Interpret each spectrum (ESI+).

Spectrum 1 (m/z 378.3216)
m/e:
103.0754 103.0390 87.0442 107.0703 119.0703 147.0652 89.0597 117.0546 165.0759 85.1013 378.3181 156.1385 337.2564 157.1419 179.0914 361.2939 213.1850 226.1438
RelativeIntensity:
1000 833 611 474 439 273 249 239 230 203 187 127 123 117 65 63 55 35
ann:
[C5H11O2+] [C4H7O3+] [C4H7O2+] [C4H11O3+] [C5H11O3+] [C6H11O4+] - [C5H9O3+] [C6H13O5+] [C6H13+] [precursor] [C9H18NO+] - - [C7H15O5+] - - -
Assignment: Best ion formula, uncertain: C20H44NO5+. Confidence 0.86. RT = 672 s

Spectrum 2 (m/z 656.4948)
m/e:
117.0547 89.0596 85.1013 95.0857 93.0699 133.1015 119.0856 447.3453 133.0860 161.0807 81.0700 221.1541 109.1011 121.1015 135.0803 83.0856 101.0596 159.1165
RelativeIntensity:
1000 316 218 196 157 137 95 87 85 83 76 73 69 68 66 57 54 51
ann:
[C5H9O3+] [C4H9O2+] [C6H13+] [C7H11+] [C7H9+] [C10H13+] [C9H11+] - [C6H13O3+] [C7H13O4+] [C6H9+] [C14H21O2+] [C8H13+] [C9H13+] [C9H11O+] [C6H11+] [C5H9O2+] [C12H15+]
Assignment: Ion C33H70NO11+, likely [M+NH4]+ of C33H66O11; structure open. Likely class: Carboxylic acids and derivatives. Confidence 0.94. RT = 688 s.
Candidates for C33H66O11 [M+NH4]+, with the chance of each: CCCCCCCCCCCCCCOCCOCCOCCOCCOCCOCCOCCOCCOCC(=O)OC (in silico): 15% | other: 85%

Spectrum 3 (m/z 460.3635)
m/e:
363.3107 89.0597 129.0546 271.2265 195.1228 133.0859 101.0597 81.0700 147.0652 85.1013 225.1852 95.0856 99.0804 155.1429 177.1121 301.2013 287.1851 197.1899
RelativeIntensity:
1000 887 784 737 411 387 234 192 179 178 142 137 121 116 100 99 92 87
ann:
[C20H43O5+ loss of C5H7NO] - [C6H9O3+] [C16H31O3+] [C8H19O5+] - [C5H9O2+] [C6H9+] [C6H11O4+] [C6H13+] [C14H25O2+] [C7H11+] [C6H11O+] [C10H19O+] - [C16H29O5+] [C15H27O5+] [C13H25O+]
Assignment: Ion C25H50NO6+, likely [M+NH4]+ of C25H46O6; structure open. Confidence 0.95. RT = 692 s

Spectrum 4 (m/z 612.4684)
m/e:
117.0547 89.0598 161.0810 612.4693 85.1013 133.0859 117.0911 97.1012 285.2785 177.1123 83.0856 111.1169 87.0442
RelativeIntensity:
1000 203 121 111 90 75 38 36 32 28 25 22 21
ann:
[C5H9O3+] [C4H9O2+] [C7H13O4+] [precursor] [C6H13+] [C6H13O3+] - - - - - - -
Assignment: Ion C31H66NO10+, likely [M+NH4]+ of C31H62O10; structure open. Confidence 0.99. RT = 688 s.
Candidates for C31H62O10 [M+NH4]+, with the chance of each: CCCCCCCCCCCCCCOCCOCCOCCOCCOCCOCCOCCOCC(=O)OC (in silico): 20% | other: 80%

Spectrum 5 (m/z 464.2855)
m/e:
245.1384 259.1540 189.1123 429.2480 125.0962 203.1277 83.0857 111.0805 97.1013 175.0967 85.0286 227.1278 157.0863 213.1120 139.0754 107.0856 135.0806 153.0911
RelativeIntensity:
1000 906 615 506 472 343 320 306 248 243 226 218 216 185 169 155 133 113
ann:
[C12H21O5+] [C13H23O5+] [C9H17O4+] [C22H37O8+ loss of H2O + NH3] [C8H13O+] [C10H19O4+] [C6H11+] [C7H11O+] [C7H13+] [C8H15O4+] [C4H5O2+] [C12H19O4+] [C8H13O3+] [C11H17O4+] [C8H11O2+] [C8H11+] [C9H11O+] [C9H13O2+]
Assignment: Ion C22H42NO9+, likely [M+NH4]+ of C22H38O9; structure open. Confidence 0.96. RT = 588 s.
Candidates for C22H38O9 [M+NH4]+, with the chance of each: COC(=O)CCCCCCCC(=O)OCC(O)COC(=O)CCCCCCCC(=O)O (in silico): 5% | COC(=O)CCCCCCCC(=O)OC(CO)COC(=O)CCCCCCCC(=O)O (in silico): 4% | COC(=O)CCCCCCCC(=O)OCC(CO)OC(=O)CCCCCCCC(=O)O (in silico): 4% | other: 87%

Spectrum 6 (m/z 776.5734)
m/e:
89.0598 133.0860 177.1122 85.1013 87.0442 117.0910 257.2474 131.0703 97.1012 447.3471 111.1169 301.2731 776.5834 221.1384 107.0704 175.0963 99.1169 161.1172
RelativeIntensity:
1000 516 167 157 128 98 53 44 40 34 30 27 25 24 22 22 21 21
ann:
[C4H9O2+] [C6H13O3+] [C8H17O4+] [C6H13+] [C4H7O2+] [C6H13O2+] [C16H33O2+] [C6H11O3+] [C7H13+] - - - - - - - - -
Assignment: Ion C38H82NO14+, likely [M+NH4]+ of C38H78O14; structure open. Confidence 0.91. RT = 646 s.
Candidates for C38H78O14 [M+NH4]+, with the chance of each: CCCCCCCCCCCCOCCOCCOCCOCCOCCOCCOCCOCCOCCOCCOCCOCCOCCO: 30% | other: 70%

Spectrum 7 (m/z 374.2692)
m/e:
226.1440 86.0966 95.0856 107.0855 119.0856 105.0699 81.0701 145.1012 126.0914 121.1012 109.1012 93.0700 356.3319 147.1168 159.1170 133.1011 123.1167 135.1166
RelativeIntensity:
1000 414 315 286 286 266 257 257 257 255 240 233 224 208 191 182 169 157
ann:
[C12H20NO3+] [C5H12N+] [C7H11+] [C8H11+] [C9H11+] [C8H9+] [C6H9+] [C11H13+] [C7H12NO+] [C9H13+] [C8H13+] [C7H9+] - [C11H15+] [C12H15+] [C10H13+] [C9H15+] [C10H15+]
Assignment: Ion C23H36NO3+, likely [M+H]+ of C23H35NO3; structure open. Confidence 0.85. RT = 631 s

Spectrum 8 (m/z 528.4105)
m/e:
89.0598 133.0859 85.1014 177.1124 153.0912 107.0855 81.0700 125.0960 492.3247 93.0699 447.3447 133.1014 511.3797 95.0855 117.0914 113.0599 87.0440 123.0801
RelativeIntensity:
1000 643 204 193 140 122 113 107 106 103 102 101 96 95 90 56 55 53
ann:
[C4H9O2+] [C6H13O3+] [C6H13+] [C8H17O4+] [C9H13O2+] [C8H11+] [C6H9+] [C8H13O+] - [C7H9+] - [C10H13+] - [C7H11+] [C6H13O2+] [C6H9O2+] [C4H7O2+] [C8H11O+]
Assignment: Ion C26H58NO9+, likely [M+NH4]+ of C26H54O9; structure open. Likely class: Organooxygen compounds. Confidence 0.95. RT = 620 s.
Candidates for C26H54O9 [M+NH4]+, with the chance of each: CCCCCCCCCCOCCOCCOCCOCCOCCOCCOCCOCCO: 46% | CC(C)CCCCCCCOCCOCCOCCOCCOCCOCCOCCOCCO: 5% | other: 49%

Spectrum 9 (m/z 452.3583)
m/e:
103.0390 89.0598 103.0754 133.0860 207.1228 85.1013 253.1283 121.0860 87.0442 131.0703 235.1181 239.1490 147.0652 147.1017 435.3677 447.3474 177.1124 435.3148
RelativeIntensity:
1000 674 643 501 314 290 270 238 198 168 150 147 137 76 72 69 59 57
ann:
[C4H7O3+] [C4H9O2+] [C5H11O2+] [C6H13O3+] [C9H19O5+] [C6H13+] [C10H21O7+] [C5H13O3+] [C4H7O2+] [C6H11O3+] [C10H19O6+] [C10H23O6+] [C6H11O4+] [C7H15O3+] - - [C8H17O4+] -
Assignment: Ion C23H50NO7+, likely [M+NH4]+ of C23H46O7; structure open. Confidence 0.93. RT = 662 s

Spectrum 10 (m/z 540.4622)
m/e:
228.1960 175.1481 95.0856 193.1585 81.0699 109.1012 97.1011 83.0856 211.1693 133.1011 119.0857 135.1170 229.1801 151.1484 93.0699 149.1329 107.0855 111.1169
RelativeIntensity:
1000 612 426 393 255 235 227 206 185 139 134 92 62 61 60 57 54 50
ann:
[C13H26NO2+] [C13H19+] [C7H11+] [C13H21O+] [C6H9+] [C8H13+] [C7H13+] [C6H11+] [C13H23O2+] [C10H13+] [C9H11+] [C10H15+] [C13H25O3+] [C11H19+] [C7H9+] [C11H17+] [C8H11+] [C8H15+]
Assignment: Best ion formula, uncertain: C32H62NO5+. Confidence 0.76. RT = 754 s

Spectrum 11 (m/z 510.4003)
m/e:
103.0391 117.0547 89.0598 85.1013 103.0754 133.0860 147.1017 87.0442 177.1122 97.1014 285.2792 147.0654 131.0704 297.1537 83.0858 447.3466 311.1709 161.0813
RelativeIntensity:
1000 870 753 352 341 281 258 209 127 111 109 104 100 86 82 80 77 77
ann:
[C4H7O3+] [C5H9O3+] [C4H9O2+] [C6H13+] [C5H11O2+] [C6H13O3+] [C7H15O3+] [C4H7O2+] [C8H17O4+] [C7H13+] [C18H37O2+] [C6H11O4+] [C6H11O3+] [C12H25O8+] [C6H11+] - [C13H27O8+] [C7H13O4+]
Assignment: Ion C26H56NO8+, likely [M+NH4]+ of C26H52O8; structure open. Likely class: Carboxylic acids and derivatives. Confidence 0.93. RT = 673 s.
Candidates for C26H52O8 [M+NH4]+, with the chance of each: CCCCCCCCCCCCCOCCOCCOCCOCCOCCOCC(=O)OC: 52% | other: 48%

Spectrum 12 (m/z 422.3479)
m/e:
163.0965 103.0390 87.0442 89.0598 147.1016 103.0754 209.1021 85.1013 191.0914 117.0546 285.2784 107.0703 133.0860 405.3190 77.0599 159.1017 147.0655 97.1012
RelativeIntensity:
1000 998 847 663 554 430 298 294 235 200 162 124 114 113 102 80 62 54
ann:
[C7H15O4+] [C4H7O3+] [C4H7O2+] - [C7H15O3+] [C5H11O2+] [C8H17O6+] [C6H13+] [C8H15O5+] [C5H9O3+] [C18H37O2+] [C4H11O3+] - - [C3H9O2+] [C8H15O3+] [C6H11O4+] [C7H13+]
Assignment: Ion C22H48NO6+, likely [M+NH4]+ of C22H44O6; structure open. Confidence 0.98. RT = 673 s.
Candidates for C22H44O6 [M+NH4]+, with the chance of each: 2-[2-[2-(2-tetradecoxyethoxy)ethoxy]ethoxy]acetic acid, CCCCCCCCCCCCCCOCCOCCOCCOCC(=O)O: 18% | other: 82%

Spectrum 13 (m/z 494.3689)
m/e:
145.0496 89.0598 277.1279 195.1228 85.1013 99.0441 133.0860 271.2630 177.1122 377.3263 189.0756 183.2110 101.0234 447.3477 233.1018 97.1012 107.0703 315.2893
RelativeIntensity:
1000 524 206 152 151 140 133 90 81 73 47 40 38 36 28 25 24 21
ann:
[C6H9O4+] [C4H9O2+] - [C8H19O5+] [C6H13+] [C5H7O2+] [C6H13O3+] [C17H35O2+] [C8H17O4+] [C21H45O5+] [C8H13O5+] [C13H27+] - - - - - -
Assignment: Ion C25H52NO8+, likely [M+NH4]+ of C25H48O8; structure open. Confidence 1.00. RT = 663 s.
Candidates for C25H48O8 [M+NH4]+, with the chance of each: CCCCCCCCCCCCCOCCOCCOCCOCCOC(=O)CCC(=O)O (in silico): 22% | other: 78%

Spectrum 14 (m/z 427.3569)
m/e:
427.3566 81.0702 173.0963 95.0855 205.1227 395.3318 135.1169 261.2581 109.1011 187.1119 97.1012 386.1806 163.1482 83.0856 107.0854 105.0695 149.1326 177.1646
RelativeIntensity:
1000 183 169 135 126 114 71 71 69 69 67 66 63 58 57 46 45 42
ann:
[precursor] [C6H9+] [C12H13O+] [C7H11+] [C13H17O2+] [C28H43O+ loss of CH4O] [C10H15+] [C19H33+] [C8H13+] [C13H15O+] [C7H13+] - [C12H19+] [C6H11+] [C8H11+] [C8H9+] [C11H17+] [C13H21+]
Assignment: Ion formula C29H47O2+; adduct and structure open. Confidence 1.00. RT = 727 s

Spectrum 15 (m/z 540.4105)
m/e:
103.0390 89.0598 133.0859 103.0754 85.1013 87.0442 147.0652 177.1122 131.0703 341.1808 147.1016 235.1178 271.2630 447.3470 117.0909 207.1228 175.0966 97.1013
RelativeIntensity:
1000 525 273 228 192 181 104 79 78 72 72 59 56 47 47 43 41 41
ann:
[C4H7O3+] [C4H9O2+] [C6H13O3+] [C5H11O2+] [C6H13+] [C4H7O2+] [C6H11O4+] [C8H17O4+] [C6H11O3+] [C14H29O9+] [C7H15O3+] [C10H19O6+] [C17H35O2+] - [C6H13O2+] [C9H19O5+] [C8H15O4+] [C7H13+]
Assignment: Ion C27H58NO9+, likely [M+NH4]+ of C27H54O9; structure open. Confidence 0.94. RT = 661 s.
Candidates for C27H54O9 [M+NH4]+, with the chance of each: CCCCCCCCCCCCCOCCOCCOCCOCCOCCOCCOCC(=O)O: 13% | other: 87%

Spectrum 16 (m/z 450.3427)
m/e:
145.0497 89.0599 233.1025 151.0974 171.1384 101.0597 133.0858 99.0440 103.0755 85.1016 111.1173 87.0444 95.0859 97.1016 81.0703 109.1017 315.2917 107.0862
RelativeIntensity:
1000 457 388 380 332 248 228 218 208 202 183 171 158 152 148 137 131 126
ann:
[C6H9O4+] [C4H9O2+] [C10H17O6+] [C6H15O4+] [C10H19O2+] [C5H9O2+] [C6H13O3+] [C5H7O2+] [C5H11O2+] [C6H13+] [C8H15+] [C4H7O2+] [C7H11+] [C7H13+] [C6H9+] [C8H13+] [C22H37N+•] [C8H11+]
Assignment: Ion C23H48NO7+, likely [M+NH4]+ of C23H44O7; structure open. Confidence 0.96. RT = 665 s.
Candidates for C23H44O7 [M+NH4]+, with the chance of each: CCCCCCCCCCCCCOCCOCCOCCOC(=O)CCC(=O)O (in silico): 21% | other: 79%

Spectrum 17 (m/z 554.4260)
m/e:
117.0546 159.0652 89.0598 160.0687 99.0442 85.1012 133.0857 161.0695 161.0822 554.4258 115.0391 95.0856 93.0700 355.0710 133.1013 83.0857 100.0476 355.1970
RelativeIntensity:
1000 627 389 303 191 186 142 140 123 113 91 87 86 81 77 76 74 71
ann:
[C5H9O3+] [C7H11O4+] [C4H9O2+] - [C5H7O2+] [C6H13+] [C6H13O3+] - - [precursor] [C5H7O3+] [C7H11+] [C7H9+] - [C10H13+] [C6H11+] - [C15H31O9+]
Assignment: Ion C28H60NO9+, likely [M+NH4]+ of C28H56O9; structure open. Confidence 0.97. RT = 680 s.
Candidates for C28H56O9 [M+NH4]+, with the chance of each: CCCCCCCCCCCCCOCCOCCOCCOCCOCCOCCOCC(=O)OC: 29% | CCCCCCCCCCCCCOCCOCCOCCOCCOCCOCCOCCC(=O)O: 19% | other: 52%

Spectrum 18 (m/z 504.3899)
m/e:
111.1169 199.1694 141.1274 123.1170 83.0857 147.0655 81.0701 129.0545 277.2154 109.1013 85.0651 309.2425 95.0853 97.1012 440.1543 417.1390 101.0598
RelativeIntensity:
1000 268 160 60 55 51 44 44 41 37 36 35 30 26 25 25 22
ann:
[C8H15+] [C12H23O2+] [C9H17O+] [C9H15+] [C6H11+] [C6H11O4+] [C6H9+] [C6H9O3+] [C18H29O2+] - - - - - - - -
Assignment: Ion formula C27H54NO7+; adduct and structure open. Another ion of the same compound would help confirm this. Confidence 0.91. RT = 698 s

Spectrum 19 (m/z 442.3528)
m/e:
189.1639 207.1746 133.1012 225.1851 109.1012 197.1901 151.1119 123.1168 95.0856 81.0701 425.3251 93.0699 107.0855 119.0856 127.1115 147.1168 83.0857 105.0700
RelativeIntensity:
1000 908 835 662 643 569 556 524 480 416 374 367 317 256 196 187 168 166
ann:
[C14H21+] [C14H23O+] [C10H13+] [C14H25O2+] [C8H13+] [C13H25O+] [C10H15O+] [C9H15+] [C7H11+] [C6H9+] [C25H45O5+ loss of NH3] [C7H9+] [C8H11+] [C9H11+] [C8H15O+] [C11H15+] [C6H11+] [C8H9+]
Assignment: Ion C25H48NO5+, likely [M+NH4]+ of C25H44O5; structure open. Confidence 0.99. RT = 677 s

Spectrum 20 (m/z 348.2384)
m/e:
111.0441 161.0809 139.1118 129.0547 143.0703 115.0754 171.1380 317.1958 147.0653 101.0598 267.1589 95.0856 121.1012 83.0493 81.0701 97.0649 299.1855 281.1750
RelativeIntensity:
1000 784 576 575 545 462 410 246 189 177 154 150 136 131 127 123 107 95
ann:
[C6H7O2+] [C7H13O4+] [C9H15O+] [C6H9O3+] [C7H11O3+] [C6H11O2+] [C10H19O2+] [C16H29O6+ loss of CH5N] [C6H11O4+] [C5H9O2+] [C15H23O4+ loss of C2H11NO2] [C7H11+] [C9H13+] [C5H7O+] [C6H9+] [C6H9O+] [C16H27O5+ loss of CH7NO] [C16H25O4+ loss of CH9NO2]
Assignment: Ion formula C17H34NO6+; adduct and structure open. Confidence 1.00. RT = 612 s

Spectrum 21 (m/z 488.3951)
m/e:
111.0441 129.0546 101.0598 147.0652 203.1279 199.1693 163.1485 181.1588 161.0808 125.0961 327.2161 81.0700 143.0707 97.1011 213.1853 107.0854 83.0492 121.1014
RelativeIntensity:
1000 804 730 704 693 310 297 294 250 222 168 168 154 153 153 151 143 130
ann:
[C6H7O2+] [C6H9O3+] [C5H9O2+] [C6H11O4+] [C10H19O4+] [C12H23O2+] [C12H19+] [C12H21O+] [C7H13O4+] [C8H13O+] - [C6H9+] [C7H11O3+] [C7H13+] [C13H25O2+] [C8H11+] [C5H7O+] [C9H13+]
Assignment: Ion C27H54NO6+, likely [M+NH4]+ of C27H50O6; structure open. Confidence 0.91. RT = 707 s

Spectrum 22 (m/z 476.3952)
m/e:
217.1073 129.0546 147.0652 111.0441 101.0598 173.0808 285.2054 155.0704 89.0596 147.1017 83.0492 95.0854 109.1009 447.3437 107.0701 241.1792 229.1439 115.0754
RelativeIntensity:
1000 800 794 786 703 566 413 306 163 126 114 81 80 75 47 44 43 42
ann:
[C10H17O5+] [C6H9O3+] [C6H11O4+] [C6H7O2+] [C5H9O2+] [C8H13O4+] - [C8H11O3+] - [C7H15O3+] [C5H7O+] [C7H11+] [C8H13+] - [C4H11O3+] [C14H25O3+] [C12H21O4+] [C6H11O2+]
Assignment: Ion C26H54NO6+, likely [M+NH4]+ of C26H50O6; structure open. Confidence 0.98. RT = 706 s

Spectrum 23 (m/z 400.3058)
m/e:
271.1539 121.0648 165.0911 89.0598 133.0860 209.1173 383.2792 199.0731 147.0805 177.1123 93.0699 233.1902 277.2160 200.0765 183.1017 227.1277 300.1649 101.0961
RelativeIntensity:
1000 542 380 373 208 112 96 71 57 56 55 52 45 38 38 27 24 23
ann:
[C14H23O5+] [C8H9O+] [C10H13O2+] - - [C12H17O3+] [C22H39O5+ loss of NH3] - [C10H11O+] - [C7H9+] - - - - - - -
Assignment: Ion formula C22H42NO5+; adduct and structure open. Confidence 1.00. RT = 626 s

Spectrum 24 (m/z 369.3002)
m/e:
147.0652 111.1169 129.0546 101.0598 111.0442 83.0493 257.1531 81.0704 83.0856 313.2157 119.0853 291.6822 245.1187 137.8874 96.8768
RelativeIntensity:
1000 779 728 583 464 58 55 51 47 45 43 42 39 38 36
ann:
[C6H11O4+] [C8H15+] [C6H9O3+] [C5H9O2+] [C6H7O2+] [C5H7O+] - [C6H9+] [C6H11+] - [C9H11+] - - - -
Assignment: Ion C22H41O4+, likely [M+H]+ of C22H40O4; structure open. Confidence 0.94. RT = 702 s

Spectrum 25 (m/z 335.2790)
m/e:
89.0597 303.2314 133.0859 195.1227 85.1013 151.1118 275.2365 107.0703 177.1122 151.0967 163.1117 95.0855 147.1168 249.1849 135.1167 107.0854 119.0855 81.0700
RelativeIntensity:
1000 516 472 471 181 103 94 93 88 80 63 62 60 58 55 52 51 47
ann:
- - - [C8H19O5+] [C6H13+] [C10H15O+] - [C4H11O3+] - [C6H15O4+] [C11H15O+] [C7H11+] [C11H15+] - [C10H15+] [C8H11+] [C9H11+] [C6H9+]
Assignment: Ion C18H39O5+, likely [M+H]+ of C18H38O5; structure open. Confidence 0.98. RT = 620 s.
Candidates for C18H38O5 [M+H]+, with the chance of each: 2-[2-[2-(2-decoxyethoxy)ethoxy]ethoxy]ethanol, CCCCCCCCCCOCCOCCOCCOCCO: 18% | other: 82%

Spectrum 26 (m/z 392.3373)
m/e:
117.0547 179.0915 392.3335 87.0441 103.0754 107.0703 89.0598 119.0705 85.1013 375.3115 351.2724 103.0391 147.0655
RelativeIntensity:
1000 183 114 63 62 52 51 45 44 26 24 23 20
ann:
[C5H9O3+] [C7H15O5+] [precursor] [C4H7O2+] [C5H11O2+] [C4H11O3+] - [C5H11O3+] [C6H13+] - - - -
Assignment: Ion C21H46NO5+, likely [M+NH4]+ of C21H42O5; structure open. Confidence 0.87. RT = 696 s.
Candidates for C21H42O5 [M+NH4]+, with the chance of each: CCCCCCCCCCCCCCOCCOCCOCC(=O)OC (in silico): 17% | other: 83%

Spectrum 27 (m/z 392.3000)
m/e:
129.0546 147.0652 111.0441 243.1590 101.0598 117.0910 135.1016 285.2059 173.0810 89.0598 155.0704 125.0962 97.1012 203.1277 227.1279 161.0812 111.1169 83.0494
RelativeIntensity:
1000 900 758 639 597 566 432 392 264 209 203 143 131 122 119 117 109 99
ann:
[C6H9O3+] [C6H11O4+] [C6H7O2+] - [C5H9O2+] [C6H13O2+] [C6H15O3+] - [C8H13O4+] [C4H9O2+] [C8H11O3+] [C8H13O+] [C7H13+] [C10H19O4+] - [C7H13O4+] [C8H15+] [C5H7O+]
Assignment: Ion C20H42NO6+, likely [M+NH4]+ of C20H38O6; structure open. Confidence 0.97. RT = 647 s

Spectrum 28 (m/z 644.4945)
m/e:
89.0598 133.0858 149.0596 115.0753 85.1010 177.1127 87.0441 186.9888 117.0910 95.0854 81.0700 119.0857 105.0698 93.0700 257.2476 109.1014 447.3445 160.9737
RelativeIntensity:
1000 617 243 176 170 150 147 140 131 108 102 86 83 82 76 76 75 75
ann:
[C4H9O2+] [C6H13O3+] [C9H9O2+] [C6H11O2+] [C6H13+] [C8H17O4+] [C4H7O2+] - [C6H13O2+] [C7H11+] [C6H9+] [C9H11+] [C8H9+] [C7H9+] [C16H33O2+] [C8H13+] - -
Assignment: Ion C32H70NO11+, likely [M+NH4]+ of C32H66O11; structure open. Confidence 0.99. RT = 651 s.
Candidates for C32H66O11 [M+NH4]+, with the chance of each: CCCCCCCCCCCCOCCOCCOCCOCCOCCOCCOCCOCCOCCOCCO: 43% | other: 57%

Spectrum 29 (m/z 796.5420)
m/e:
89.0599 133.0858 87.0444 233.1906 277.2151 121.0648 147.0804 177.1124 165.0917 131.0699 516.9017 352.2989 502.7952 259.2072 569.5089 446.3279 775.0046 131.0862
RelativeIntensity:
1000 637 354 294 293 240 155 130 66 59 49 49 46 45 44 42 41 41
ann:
[C4H9O2+] [C6H13O3+] [C4H7O2+] [C16H25O+] - [C8H9O+] [C10H11O+] [C8H17O4+] [C10H13O2+] [C6H11O3+] - - - - - - - [C10H11+]
Assignment: Ion C40H78NO14+, likely [M+NH4]+ of C40H74O14; structure open. Confidence 0.93. RT = 619 s.
Candidates for C40H74O14 [M+NH4]+, with the chance of each: Triton X-100.13, CC(C)(C)CC(C)(C)c1ccc(OCCOCCOCCOCCOCCOCCOCCOCCOCCOCCOCCOCCOCCO)cc1: 48% | CCCCCCCCc1ccc(OCCOCCOCCOCCOCCOCCOCCOCCOCCOCCOCCOCCOCCO)cc1: 15% | other: 37%

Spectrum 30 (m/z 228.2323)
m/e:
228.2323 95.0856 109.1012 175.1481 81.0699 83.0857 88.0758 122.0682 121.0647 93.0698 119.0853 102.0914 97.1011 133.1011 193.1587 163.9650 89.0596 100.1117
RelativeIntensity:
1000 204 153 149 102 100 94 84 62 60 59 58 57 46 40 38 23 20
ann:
[precursor] [C7H11+] [C8H13+] - [C6H9+] [C6H11+] [C4H10NO+] - - [C7H9+] - [C5H12NO+] [C7H13+] - - - - [C6H14N+]
Assignment: Ion C14H30NO+, likely [M+H]+ of C14H29NO; structure open. Confidence 0.91. RT = 642 s.
Candidates for C14H29NO [M+H]+, with the chance of each: Tetradecanamide, CCCCCCCCCCCCCC(N)=O: 16% | NN-Dimethyllauramide, CCCCCCCCCCCC(=O)N(C)C: 4% | other: 80%

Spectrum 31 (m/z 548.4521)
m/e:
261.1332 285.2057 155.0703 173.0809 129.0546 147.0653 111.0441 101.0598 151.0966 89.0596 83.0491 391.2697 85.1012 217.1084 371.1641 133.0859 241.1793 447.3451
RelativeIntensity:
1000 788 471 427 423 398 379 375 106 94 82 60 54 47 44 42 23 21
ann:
[C12H21O6+] [C16H29O4+] [C8H11O3+] [C8H13O4+] [C6H9O3+] [C6H11O4+] [C6H7O2+] [C5H9O2+] [C6H15O4+] - [C5H7O+] [C20H39O7+] [C6H13+] - - - - -
Assignment: Ion C30H62NO7+, likely [M+NH4]+ of C30H58O7; structure open. Likely class: Fatty Acyls. Confidence 0.99. RT = 733 s

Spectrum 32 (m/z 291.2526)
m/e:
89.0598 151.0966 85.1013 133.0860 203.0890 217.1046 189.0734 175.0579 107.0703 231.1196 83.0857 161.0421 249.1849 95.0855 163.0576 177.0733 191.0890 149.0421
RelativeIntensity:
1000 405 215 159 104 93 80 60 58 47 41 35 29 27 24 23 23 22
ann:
- [C6H15O4+] [C6H13+] - - - - - [C4H11O3+] - [C6H11+] - - - - - - -
Assignment: Ion C16H35O4+, likely [M+H]+ of C16H34O4; structure open. Confidence 0.95. RT = 621 s.
Candidates for C16H34O4 [M+H]+, with the chance of each: 2-[2-(2-decoxyethoxy)ethoxy]ethanol, CCCCCCCCCCOCCOCCOCCO: 30% | 2-[2-[2-(8-methylnonoxy)ethoxy]ethoxy]ethanol, CC(C)CCCCCCCOCCOCCOCCO: 16% | 2-[2-[2-(7-methylnonoxy)ethoxy]ethoxy]ethanol, CCC(C)CCCCCCOCCOCCOCCO: 6% | 2-[2-[2-(3-methylnonoxy)ethoxy]ethoxy]ethanol, CCCCCCC(C)CCOCCOCCOCCO: 6% | other: 42%

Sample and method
Source given for the study: environmental samples
MS platform: Q Exactive
Extract: solid-phase extraction (PPL)
Setting: coral reef, Moorea
Material: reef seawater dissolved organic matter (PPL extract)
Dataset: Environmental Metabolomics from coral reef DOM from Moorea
